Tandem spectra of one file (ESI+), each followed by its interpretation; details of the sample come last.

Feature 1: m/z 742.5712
S, above 50% of base peak at m/z 742.5710 [C42H81NO7P+ (precursor)].
M, 15-50% at m/z 339.2885 [C21H39O3+]	353.3041 [C22H41O3+].
W, below 15% at m/z 601.5530 [C40H73O3+]	404.2918 [C21H43NO4P+]	390.2764	627.5322 [C41H71O4+]	476.3073	337.2742 [C21H37O3+]	462.2985 [C23H45NO6P+]	365.3083	724.5649 [C42H79NO6P+ loss of H2O]	100.1133	184.0736 [C5H15NO4P+]	406.3107	292.2972	305.2850	306.3160.
-> Ion C42H81NO7P+, likely [M+H]+ of C42H80NO7P; structure open. Elutes at 7.7 min.

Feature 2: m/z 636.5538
S, above 50% of base peak at m/z 601.5157 [C39H69O4+ loss of H2O + NH3]	339.2896 [C21H39O3+]	337.2738 [C21H37O3+].
M, 15-50% at m/z 636.5516 [C39H74NO5+ (precursor)]	619.5276 [C39H71O5+ loss of NH3].
W, below 15% at m/z 263.2369 [C18H31O+]	265.2529.
-> Lipid: DG 18:1_18:2 (C39H70O5, [M+NH4]+). Chain lengths come from the fragments; sn-positions and double-bond positions are open. Elutes at 7.7 min.

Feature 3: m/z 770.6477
S, above 50% of base peak at m/z 752.6359 [C45H86NO7+ loss of H2O].
M, 15-50% at m/z 590.5848 [C39H76NO2+]	264.2686 [C18H34N+].
W, below 15% at m/z 572.5734 [C39H74NO+]	608.5922	184.0736	282.2790	574.5921	560.5699.
-> Ion C45H88NO8+, likely [M+H]+ of C45H87NO8; structure open. Elutes at 7.7 min.

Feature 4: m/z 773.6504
S, above 50% of base peak at m/z 773.6456 [C44H90N2O6P+ (precursor)].
M, 15-50% at m/z 184.0737 [C5H15NO4P+].
W, below 15% at m/z 632.5666	755.6344	771.1780	593.5938	631.5645	575.5624.
-> Level 3: SM 39:1;O2 | C44H89N2O6P | [M+H]+. Elutes at 7.7 min.

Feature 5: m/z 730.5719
S, above 50% of base peak at m/z 339.2876 [C21H39O3+]	392.2898 [C20H43NO4P+]	589.5511.
M, 15-50% at m/z 730.5664 [C41H81NO7P+ (precursor)]	462.2961 [C23H45NO6P+]	307.2990 [C21H39O+].
W, below 15% at m/z 712.5602 [C41H79NO6P+ loss of H2O]	294.3151 [C20H40N+]	265.2523 [C18H33O+]	466.3272 [C23H49NO6P+]	728.2305	308.2945 [C20H38NO+]	135.1167	247.2416	338.2083	571.5410	121.1015	448.3158.
-> Ion C41H81NO7P+, likely [M+H]+ of C41H80NO7P; structure open. Class: Glycerophospholipids. Elutes at 7.8 min.

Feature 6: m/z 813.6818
S, above 50% of base peak at m/z 813.6748 [C47H94N2O6P+ (precursor)]	184.0735 [C5H15NO4P+].
M, 15-50% at m/z 795.6701 [C47H92N2O5P+ loss of H2O].
W, below 15% at m/z 811.0711	125.0007 [C2H6O4P+]	185.0687 [C4H14N2O4P+]	184.9629	185.1697	184.8516	86.0984	186.1109	184.8663	612.6046	736.5954	166.0629	264.2688.
-> sphingomyelin; SM 42:2;O2; C47H93N2O6P; [M+H]+. Elutes at 7.9 min.

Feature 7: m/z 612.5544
S, above 50% of base peak at m/z 577.5143	339.2876 [C21H39O3+]	313.2719 [C19H37O3+].
M, 15-50% at m/z 612.5510 [C37H74NO5+ (precursor)].
W, below 15% at m/z 595.5272 [C37H71O5+ loss of NH3]	341.3035	311.2567	265.2508	239.2346.
-> Fragments are those of a diacylglycerol. Mass fits DG 16:0_18:1, C37H70O5, as [M+NH4]+. Elutes at 8.0 min.

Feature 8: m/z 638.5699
S, above 50% of base peak at m/z 339.2878 [C21H39O3+]	603.5295.
M, 15-50% at m/z 638.5662 [C39H76NO5+ (precursor)].
W, below 15% at m/z 621.5421 [C39H73O5+ loss of NH3]	265.2523.
-> Lipid: DG 18:1_18:1 (C39H72O5, [M+NH4]+). Double-bond positions are not determined. Elutes at 8.1 min.

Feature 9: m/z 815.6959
S, above 50% of base peak at m/z 815.6896.
M, 15-50% at m/z 184.0735 [C5H15NO4P+].
W, below 15% at m/z 797.6666	780.6660 [C47H91NO5P+ loss of H2O + NH3]	798.6776 [C47H93NO6P+ loss of NH3]	618.6154 [C41H80NO2+]	813.0779	635.6129 [C45H79O+]	185.0759	617.6031	264.2687 [C18H34N+]	125.0002 [C2H6O4P+]	600.6054	653.6462	186.0777	195.0358	86.0982.
-> Level 3: SM 42:1;O2 | C47H95N2O6P | [M+H]+. Only the total of carbons and double bonds is known. Elutes at 8.2 min.

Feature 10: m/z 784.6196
S, above 50% of base peak at m/z 784.6166 [C45H87NO7P+ (precursor)].
M, 15-50% at m/z 395.3506 [C25H47O3+]	643.5975	390.2759 [C20H41NO4P+].
W, below 15% at m/z 393.3329	766.6441	392.2906 [C20H43NO4P+]	518.3571 [C27H53NO6P+]	339.2874 [C21H39O3+]	604.6022	264.2693	421.3669	305.2831	321.3169	446.3350	292.3018.
-> Ion C45H87NO7P+, likely [M+H]+ of C45H86NO7P; structure open. Elutes at 8.4 min.

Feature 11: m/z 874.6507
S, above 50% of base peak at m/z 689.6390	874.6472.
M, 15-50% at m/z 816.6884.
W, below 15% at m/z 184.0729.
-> phosphatidylserine; PS 42:1; C48H92NO10P; [M+H]+. Elutes at 8.4 min.

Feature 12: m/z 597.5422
S, above 50% of base peak at m/z 579.5328 [C37H71O4+ loss of H2O].
W, below 15% at m/z 341.3041 [C21H41O3+]	313.2729 [C19H37O3+].
-> Ion C37H73O5+, likely [M+H]+ of C37H72O5; structure open. Elutes at 8.5 min.

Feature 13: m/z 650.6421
S, above 50% of base peak at m/z 632.6304 [C42H82NO2+ loss of H2O]	650.6406 [C42H84NO3+ (precursor)].
M, 15-50% at m/z 264.2680 [C18H34N+].
W, below 15% at m/z 614.6223 [C42H80NO+ loss of 2 H2O]	282.2781 [C18H36NO+]	579.5297	252.2699	313.2722	341.3048	602.6180.
-> [M+H]+ of Cer 18:1;O2/24:0, C42H83NO3 (rule-based lipid annotation). Elutes at 8.5 min.

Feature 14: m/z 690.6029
S, above 50% of base peak at m/z 690.6001 [C43H80NO5+ (precursor)]	673.5725 [C43H77O5+ loss of NH3]	341.3039 [C21H41O3+]	389.3037 [C25H41O3+].
M, 15-50% at m/z 655.5602	315.2661 [C22H35O+].
W, below 15% at m/z 297.2569 [C22H33+]	217.1932	203.1790.
-> DG 18:0_22:4, C43H76O5, [M+NH4]+; diacylglycerol by its class-specific fragments. Elutes at 8.5 min.

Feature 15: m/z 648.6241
S, above 50% of base peak at m/z 630.6158 [C42H80NO2+ loss of H2O].
M, 15-50% at m/z 264.2683 [C18H34N+]	631.5630	648.6193.
W, below 15% at m/z 613.5535	287.2361 [C20H31O+]	612.6020	361.2725	282.2786 [C18H36NO+]	269.2270 [C20H29+]	252.2690 [C17H34N+]	262.2526	203.1798	600.6044.
-> [M+H]+ of Cer 18:1;O2/24:1, C42H81NO3 (rule-based lipid annotation). Elutes at 8.6 min.

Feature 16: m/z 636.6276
S, above 50% of base peak at m/z 618.6167 [C41H80NO2+ loss of H2O].
M, 15-50% at m/z 264.2680 [C18H34N+]	636.6284 [C41H82NO3+ (precursor)].
W, below 15% at m/z 600.6035 [C41H78NO+ loss of 2 H2O]	282.2785 [C18H36NO+]	252.2699 [C17H34N+]	250.2534	601.5245	337.2751.
-> [M+H]+ of Cer 18:1;O2/23:0, C41H81NO3 (rule-based lipid annotation). Elutes at 8.8 min.

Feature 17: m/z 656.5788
S, above 50% of base peak at m/z 383.3131 [C23H43O4+]	656.5780 [C39H78NO6+ (precursor)]	551.4988.
W, below 15% at m/z 355.2822 [C21H39O4+]	411.3448 [C25H47O4+]	523.4702	239.2345	579.5289.
-> [M+NH4]+ of TG 36:0, C39H74O6 (rule-based lipid annotation). Elutes at 8.9 min.

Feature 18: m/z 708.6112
S, above 50% of base peak at m/z 409.3291 [C25H45O4+]	603.5308 [C39H71O4+]	575.4996 [C37H67O4+]	708.6071 [C43H82NO6+ (precursor)].
M, 15-50% at m/z 435.3448 [C27H47O4+]	411.3450 [C25H47O4+]	437.3607 [C27H49O4+].
W, below 15% at m/z 691.5820	265.2516 [C18H33O+]	263.2359.
-> [M+NH4]+ of TG 40:2, C43H78O6 (rule-based lipid annotation). Sum composition; the individual chains are not resolved. Elutes at 9.0 min.

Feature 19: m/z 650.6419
S, above 50% of base peak at m/z 632.6313 [C42H82NO2+ loss of H2O].
M, 15-50% at m/z 264.2690 [C18H34N+]	650.6403 [C42H84NO3+ (precursor)].
W, below 15% at m/z 614.6215 [C42H80NO+ loss of 2 H2O]	282.2794 [C18H36NO+]	607.5599	252.2688 [C17H34N+]	602.6246	341.3036.
-> [M+H]+ of Cer 18:1;O2/24:0, C42H83NO3 (rule-based lipid annotation). Double-bond positions are not determined. Elutes at 9.0 min.

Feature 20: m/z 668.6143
S, above 50% of base peak at m/z 633.5786 [C41H77O4+ loss of H2O + NH3].
M, 15-50% at m/z 668.6160 [C41H82NO5+ (precursor)]	369.3362 [C23H45O3+]	339.2896 [C21H39O3+].
W, below 15% at m/z 397.3672 [C25H49O3+]	311.2603	651.5901 [C41H79O5+ loss of NH3]	341.3028	367.3224.
-> [M+NH4]+ of DG 18:1_20:0, C41H78O5 (rule-based lipid annotation). Elutes at 9.0 min.

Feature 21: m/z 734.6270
S, above 50% of base peak at m/z 734.6232 [C45H84NO6+ (precursor)]	601.5156 [C39H69O4+].
M, 15-50% at m/z 435.3459 [C27H47O4+]	437.3623 [C27H49O4+].
W, below 15% at m/z 463.3766 [C29H51O4+]	547.4685 [C35H63O4+]	717.5987 [C45H81O6+ loss of NH3]	629.5483 [C41H73O4+]	184.0728	407.3145 [C25H43O4+]	573.4874 [C37H65O4+]	635.6501	263.2366 [C18H31O+]	519.4385 [C33H59O4+]	409.3308 [C25H45O4+]	489.3936	461.3619	575.4987.
-> [M+NH4]+ of TG 42:3, C45H80O6 (rule-based lipid annotation). Elutes at 9.1 min.

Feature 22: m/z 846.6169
S, above 50% of base peak at m/z 184.0739	661.6095 [C43H81O4+].
W, below 15% at m/z 185.0776	788.6107	843.9668	705.6644	186.0773	811.6841.
-> [M+H]+ of PS 40:1, C46H88NO10P (rule-based lipid annotation). Elutes at 9.1 min.

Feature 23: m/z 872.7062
S, above 50% of base peak at m/z 872.6989.
M, 15-50% at m/z 184.0729 [C5H15NO4P+].
W, below 15% at m/z 869.9063	608.4612 [C32H67NO7P+]	125.0002 [C2H6O4P+]	184.8512	184.9626	185.0697	185.1684	86.0982	689.6406	687.6248	504.3409	590.4504.
-> phosphatidylcholine; PC 42:1; C50H98NO8P; [M+H]+. Sum composition; the individual chains are not resolved. Elutes at 9.2 min.

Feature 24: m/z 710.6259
S, above 50% of base peak at m/z 710.6252 [C43H84NO6+ (precursor)]	577.5165 [C37H69O4+]	437.3611 [C27H49O4+]	411.3457 [C25H47O4+].
M, 15-50% at m/z 409.3307 [C25H45O4+]	605.5481 [C39H73O4+].
W, below 15% at m/z 439.3764 [C27H51O4+]	549.4881 [C35H65O4+]	265.2532	693.5991	465.3934	523.4702.
-> [M+NH4]+ of TG 40:1, C43H80O6 (rule-based lipid annotation). Only the total of carbons and double bonds is known. Elutes at 9.3 min.

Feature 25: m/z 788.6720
S, above 50% of base peak at m/z 788.6664.
M, 15-50% at m/z 573.4859 [C37H65O4+]	517.4239 [C33H57O4+]	491.4093 [C31H55O4+]	547.4710 [C35H63O4+]	601.5167 [C39H69O4+]	489.3938 [C31H53O4+].
W, below 15% at m/z 493.4235 [C31H57O4+]	771.6455 [C49H87O6+ loss of NH3]	545.4545 [C35H61O4+]	184.0740	549.4844 [C35H65O4+]	571.4681 [C37H63O4+]	519.4380 [C33H59O4+]	599.5020 [C39H67O4+]	575.5008 [C37H67O4+]	543.4393 [C35H59O4+]	515.4072 [C33H55O4+].
-> Lipid: TG 46:4 (C49H86O6, [M+NH4]+). Sum composition; the individual chains are not resolved. Elutes at 9.5 min.

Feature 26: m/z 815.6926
S, above 50% of base peak at m/z 815.6906 [C47H96N2O6P+ (precursor)].
M, 15-50% at m/z 184.0736 [C5H15NO4P+]	798.6650.
W, below 15% at m/z 544.4428	520.4434	572.4739	574.4894	600.5050	518.4269	519.4413	543.4399	576.5043	517.4232	573.4853	571.4697	598.4899	599.4980	548.4722.
-> Lipid: SM 42:1;O2 (C47H95N2O6P, [M+H]+). Elutes at 9.5 min.

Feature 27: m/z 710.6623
S, above 50% of base peak at m/z 675.6255 [C44H83O4+ loss of H2O + NH3].
M, 15-50% at m/z 710.6601 [C44H88NO5+ (precursor)]	411.3812 [C26H51O3+]	339.2881 [C21H39O3+].
W, below 15% at m/z 693.6363 [C44H85O5+ loss of NH3]	425.3928	325.2735	437.3585	264.2694	439.4103.
-> Lipid: DG 18:1_23:0 (C44H84O5, [M+NH4]+). Elutes at 9.6 min.

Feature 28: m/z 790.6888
S, above 50% of base peak at m/z 519.4355	547.4664.
M, 15-50% at m/z 493.4209	573.4828	790.6823 [C49H92NO6+ (precursor)]	491.4062 [C31H55O4+]	575.4987	545.4531 [C35H61O4+]	773.6602 [C49H89O6+ loss of NH3]	601.5157 [C39H69O4+].
W, below 15% at m/z 517.4229 [C33H57O4+]	549.4860 [C35H65O4+]	603.5313 [C39H71O4+]	237.2212 [C16H29O+]	521.4556 [C33H61O4+]	311.2576 [C19H35O3+]	788.1516	263.2364.
-> triacylglycerol; TG 46:3; C49H88O6; [M+NH4]+. Only the total of carbons and double bonds is known. Elutes at 9.6 min.

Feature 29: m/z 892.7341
S, above 50% of base peak at m/z 892.7352 [C57H98NO6+ (precursor)].
M, 15-50% at m/z 571.4709 [C37H63O4+]	573.4863 [C37H65O4+]	619.5280 [C39H71O5+]	621.4863 [C41H65O4+]	875.7098 [C57H95O6+ loss of NH3]	597.4860 [C39H65O4+].
W, below 15% at m/z 577.5180 [C37H69O4+]	593.5123 [C37H69O5+]	595.4705 [C39H63O4+]	547.4697 [C35H63O4+]	311.2580 [C19H35O3+]	287.2364 [C20H31O+]	337.2737 [C21H37O3+]	285.2216 [C20H29O+]	857.7014 [C57H93O5+ loss of H2O + NH3]	889.8748	599.5026 [C39H67O4+].
-> Lipid: TG 54:8 (C57H94O6, [M+NH4]+). Elutes at 9.8 min.

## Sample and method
Sample origin: Mus musculus
Strain: BL6 (C57BL/6J)
Method: QTOF positive mode
Genotype: db/+ heterozygote
Material: sciatic nerve
Time: 36 weeks of age
Treatment: control diet
Dataset: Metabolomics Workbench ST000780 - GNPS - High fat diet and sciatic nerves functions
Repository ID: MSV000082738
